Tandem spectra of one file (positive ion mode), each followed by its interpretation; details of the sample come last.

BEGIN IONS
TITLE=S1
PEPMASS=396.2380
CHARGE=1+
83.0497 100 C5H7O+
95.0497 54 C6H7O+
95.0859 43 C7H11+
107.0860 55 C8H11+
121.1015 40 C9H13+
123.0804 41 C8H11O+
163.1119 43 C11H15O+
165.0911 78 C10H13O2+
315.1963 47 C20H27O3+
333.1696 85
361.1635 74
361.2015 82 C21H29O5+
379.1704 65
379.2184 46
END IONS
Likely formula C21H30O6 ([M+NH4]+, ion C21H34NO6+). (p = 0.91). Retention time: 8.2 min.

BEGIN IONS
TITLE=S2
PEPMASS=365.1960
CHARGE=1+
125.0600 21 C7H9O2+
139.0756 24 C8H11O2+
147.1170 37 C11H15+
161.1326 20 C12H17+
217.1224 31 C14H17O2+
255.1746 20 C18H23O+
273.1850 47 C18H25O2+
283.1689 29
291.1956 39 C18H27O3+
301.1798 63 C19H25O3+
319.1904 34 C19H27O4+
329.1747 32 C20H25O4+
347.1855 100 C20H27O5+
365.1965 30 C20H29O6+ precursor
END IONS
Likely formula C20H28O6 ([M+H]+, ion C20H29O6+). (p = 0.96). Retention time: 8.0 min.

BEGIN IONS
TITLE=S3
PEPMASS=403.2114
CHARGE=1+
81.0704 28 C6H9+
95.0495 37 C6H7O+
95.0857 36 C7H11+
107.0858 33 C8H11+
109.1015 28 C8H13+
119.0855 34 C9H11+
131.0856 29 C10H11+
133.1011 33
145.1010 42
157.1015 31
260.2378 44
339.1947 32
385.2021 55 C23H29O5+
403.2117 100 C23H31O6+ precursor
END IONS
Ion formula C23H31O6+; adduct and structure open. (p = 0.99). Retention time: 8.4 min.

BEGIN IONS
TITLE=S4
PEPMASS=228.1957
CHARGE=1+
81.0705 42 C6H9+
83.0861 35 C6H11+
93.0703 14 C7H9+
95.0860 100 C7H11+
97.1016 25 C7H13+
109.1015 64 C8H13+
111.0807 9 C7H11O+
119.0857 19 C9H11+
133.1012 23
147.1167 13 C11H15+
151.1480 10 C11H19+
175.1481 70 C13H19+
193.1587 27 C13H21O+
228.1959 12 C13H26NO2+ precursor
END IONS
Ion formula C13H26NO2+; adduct and structure open. Likely class: Fatty Acyls. (p = 1.00). Retention time: 8.2 min.

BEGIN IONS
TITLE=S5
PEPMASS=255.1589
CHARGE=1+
93.0704 6 C7H9+
95.0860 10 C7H11+
107.0857 6 C8H11+
109.1016 21 C8H13+
125.0964 7 C8H13O+
135.0806 6 C9H11O+
137.0963 8 C9H13O+
139.0754 16 C8H11O2+
149.1325 14 C11H17+
151.1483 12 C11H19+
167.1432 10 C11H19O+
191.1428 6 C13H19O+
195.1380 100 C12H19O2+
255.1600 7 C14H23O4+ precursor
END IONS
Ion formula C14H23O4+; adduct and structure open. (p = 0.99). Retention time: 8.4 min.

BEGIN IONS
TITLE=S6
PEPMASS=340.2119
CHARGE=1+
95.0861 10 C7H11+
119.0858 10 C9H11+
159.1172 12 C12H15+
205.1224 40 C13H17O2+
245.1539 13 C16H21O2+
259.1698 23 C17H23O2+
261.1848 100 C17H25O2+
263.1648 11 C16H23O3+
277.1803 22 C17H25O3+
287.1646 24 C18H23O3+
305.1388 13
305.1751 53 C18H25O4+
323.1488 16
323.1857 90 C18H27O5+
END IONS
Likely formula C18H26O5 ([M+NH4]+, ion C18H30NO5+). (p = 0.98). Retention time: 8.1 min.

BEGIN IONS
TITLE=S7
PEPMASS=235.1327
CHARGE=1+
105.0702 14 C8H9+
119.0858 11 C9H11+
133.1012 16
147.0804 14 C10H11O+
147.1171 15 C11H15+
161.0961 26 C11H13O+
175.1119 30 C12H15O+
179.0704 23 C10H11O3+
189.1276 14 C13H17O+
193.1225 11 C12H17O2+
203.1066 16 C13H15O2+
217.1221 16 C14H17O2+
217.1578 15
235.1327 100 C14H19O3+ precursor
END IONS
Likely formula C14H18O3 ([M+H]+, ion C14H19O3+). (p = 0.72). Retention time: 8.4 min.

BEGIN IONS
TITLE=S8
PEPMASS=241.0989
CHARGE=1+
107.0859 7 C8H11+
119.0858 6 C9H11+
121.1014 21 C9H13+
135.0805 15 C9H11O+
135.1169 44 C10H15+
137.0962 7 C9H13O+
159.1168 14 C12H15+
161.1325 7 C12H17+
163.1118 13 C11H15O+
177.1275 8 C12H17O+
187.1118 11 C13H15O+
205.1223 14 C13H17O2+
223.0886 14 C13H16ClO+
241.0992 100 C13H18ClO2+ precursor
END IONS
Ion formula C13H18ClO2+; adduct and structure open. (p = 0.99). Retention time: 8.1 min.

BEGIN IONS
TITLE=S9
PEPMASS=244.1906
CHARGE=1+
81.0705 7 C6H9+
83.0861 8 C6H11+
93.0703 6 C7H9+
107.0859 7 C8H11+
121.1013 5 C9H13+
149.1326 29 C11H17+
159.1172 5 C12H15+
166.1591 21 C11H20N+
167.1431 15 C11H19O+
177.1275 4 C12H17O+
184.1698 5 C11H22NO+
194.1543 10 C12H20NO+
209.1535 7 C13H21O2+
212.1645 100 C12H22NO2+
END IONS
Likely formula C13H25NO3 ([M+H]+, ion C13H26NO3+). (p = 0.99). Retention time: 8.3 min.

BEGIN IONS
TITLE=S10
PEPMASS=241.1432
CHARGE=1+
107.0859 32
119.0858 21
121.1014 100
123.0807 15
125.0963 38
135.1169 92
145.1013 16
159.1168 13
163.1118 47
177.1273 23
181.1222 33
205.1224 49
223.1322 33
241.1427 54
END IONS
No confident match or formula. Retention time: 8.0 min.

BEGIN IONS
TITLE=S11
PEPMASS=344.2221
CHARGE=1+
95.0860 7 C7H11+
98.0605 23 C5H8NO+
123.0807 6 C8H11O+
157.1012 13
159.1169 7 C12H15+
185.0961 98 C13H13O+
187.1118 4 C13H15O+
202.1226 22 C13H16NO+
204.1380 4 C13H18NO+
273.1640 15 C21H21+
291.1746 11 C21H23O+
308.1542 4
326.2115 7 C21H28NO2+
344.2218 100 C21H30NO3+ precursor
END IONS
Ion formula C21H30NO3+; adduct and structure open. (p = 1.00). Retention time: 8.2 min.

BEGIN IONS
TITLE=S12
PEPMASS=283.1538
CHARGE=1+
99.0447 23 C5H7O2+
105.0703 34 C8H9+
107.0860 23 C8H11+
119.0858 27 C9H11+
121.1014 48 C9H13+
133.1014 40
173.0960 21
173.1326 55 C13H17+
175.1481 24 C13H19+
219.1377 100 C14H19O2+
225.1277 39
237.1487 34 C14H21O3+
247.1302 29
265.1586 21
END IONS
Likely formula C15H22O5 ([M+H]+, ion C15H23O5+). (p = 0.96). Retention time: 8.4 min.

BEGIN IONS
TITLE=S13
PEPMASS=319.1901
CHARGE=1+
157.1011 30
159.1168 30 C12H15+
171.1167 33 C13H15+
185.1327 31 C14H17+
199.1119 29 C14H15O+
213.1274 31 C15H17O+
241.1224 32 C16H17O2+
259.1693 34 C17H23O2+
273.1487 40 C17H21O3+
273.1851 40 C18H25O2+
283.1692 34 C19H23O2+
301.1440 46
301.1801 69 C19H25O3+
319.1910 100 C19H27O4+ precursor
END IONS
Ion formula C19H27O4+; adduct and structure open. (p = 1.00). Retention time: 8.3 min.

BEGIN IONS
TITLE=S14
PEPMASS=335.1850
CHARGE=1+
119.0857 13 C9H11+
157.1013 14
171.1171 13 C13H15+
177.0911 14 C11H13O2+
215.1431 12 C15H19O+
247.0960 14
257.1535 13 C17H21O2+
271.1695 16 C18H23O2+
285.1486 12 C18H21O3+
289.1797 15 C18H25O3+
299.1643 15 C19H23O3+
303.1590 100 C18H23O4+
317.1752 27 C19H25O4+
335.1854 75 C19H27O5+ precursor
END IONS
Ion formula C19H27O5+; adduct and structure open. (p = 1.00). Retention time: 8.4 min.

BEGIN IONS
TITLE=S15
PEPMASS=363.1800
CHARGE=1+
107.0859 33 C8H11+
109.0652 31 C7H9O+
157.1013 32
243.1384 32 C16H19O2+
257.1524 31
271.1694 32 C18H23O2+
285.1490 34 C18H21O3+
299.1644 47 C19H23O3+
303.1595 29 C18H23O4+
317.1753 55 C19H25O4+
327.1595 50 C20H23O4+
345.1700 78 C20H25O5+
345.2069 29
363.1793 100 C20H27O6+ precursor
END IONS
Ion formula C20H27O6+; adduct and structure open. (p = 1.00). Retention time: 8.2 min.

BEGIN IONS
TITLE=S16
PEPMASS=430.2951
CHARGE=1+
81.0341 12 C5H5O+
81.0705 10 C6H9+
93.0704 15 C7H9+
95.0496 19 C6H7O+
96.0812 100 C6H10N+
107.0859 14 C8H11+
109.0651 18 C7H9O+
109.1015 10 C8H13+
112.0760 93 C6H10NO+
119.0858 12 C9H11+
121.0650 11 C8H9O+
121.1014 12 C9H13+
124.0759 11 C7H10NO+
430.2951 95 C26H40NO4+ precursor
END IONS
Ion formula C26H40NO4+; adduct and structure open. (p = 1.00). Retention time: 8.2 min.

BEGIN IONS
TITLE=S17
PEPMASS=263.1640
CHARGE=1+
119.0858 8 C9H11+
133.1012 7
147.0805 11 C10H11O+
157.1012 6
159.1169 7 C12H15+
161.0961 10 C11H13O+
185.1326 5 C14H17+
189.0909 9 C12H13O2+
203.1065 35 C13H15O2+
203.1427 10 C14H19O+
207.1015 7 C12H15O3+
245.1169 5
245.1533 14
263.1639 100 C16H23O3+ precursor
END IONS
Ion formula C16H23O3+; adduct and structure open. (p = 1.00). Retention time: 8.2 min.

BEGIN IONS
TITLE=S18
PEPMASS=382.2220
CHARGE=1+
269.1538 22 C18H21O2+
273.1849 26 C18H25O2+
283.1694 32 C19H23O2+
287.1644 29 C18H23O3+
301.1798 54 C19H25O3+
305.1751 22 C18H25O4+
319.1537 29
319.1902 41
329.1742 52
337.1650 21 C18H25O6+
347.1479 23
347.1855 100 C20H27O5+
365.1583 30
365.1960 57 C20H29O6+
END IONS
Likely formula C20H28O6 ([M+NH4]+, ion C20H32NO6+). (p = 0.98). Retention time: 8.1 min.

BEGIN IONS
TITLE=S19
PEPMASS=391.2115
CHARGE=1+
105.0703 8 C8H9+
109.0650 6 C7H9O+
119.0862 7 C9H11+
121.1015 7 C9H13+
133.1016 9
149.0233 100 C8H5O3+
159.1170 6 C12H15+
167.0342 8 C8H7O4+
171.1162 6
327.1953 8
345.2064 7 C21H29O4+
355.1905 8 C22H27O4+
373.2018 12 C22H29O5+
391.2113 26 C22H31O6+ precursor
END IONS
Ion formula C22H31O6+; adduct and structure open. (p = 1.00). Retention time: 8.2 min.

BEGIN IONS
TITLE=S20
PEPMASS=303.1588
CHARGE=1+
119.0859 18 C9H11+
151.0753 17 C9H11O2+
157.1012 20
159.1170 20 C12H15+
171.1170 20 C13H15+
197.1331 18 C15H17+
201.0911 17 C13H13O2+
225.1271 18 C16H17O+
239.1426 18
243.1380 28 C16H19O2+
257.1535 40 C17H21O2+
285.1488 52 C18H21O3+
285.1845 20
303.1591 100 C18H23O4+ precursor
END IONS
Ion formula C18H23O4+; adduct and structure open. (p = 1.00). Retention time: 8.3 min.

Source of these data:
Source given for the study: environmental samples
MS platform: Q Exactive
Preparation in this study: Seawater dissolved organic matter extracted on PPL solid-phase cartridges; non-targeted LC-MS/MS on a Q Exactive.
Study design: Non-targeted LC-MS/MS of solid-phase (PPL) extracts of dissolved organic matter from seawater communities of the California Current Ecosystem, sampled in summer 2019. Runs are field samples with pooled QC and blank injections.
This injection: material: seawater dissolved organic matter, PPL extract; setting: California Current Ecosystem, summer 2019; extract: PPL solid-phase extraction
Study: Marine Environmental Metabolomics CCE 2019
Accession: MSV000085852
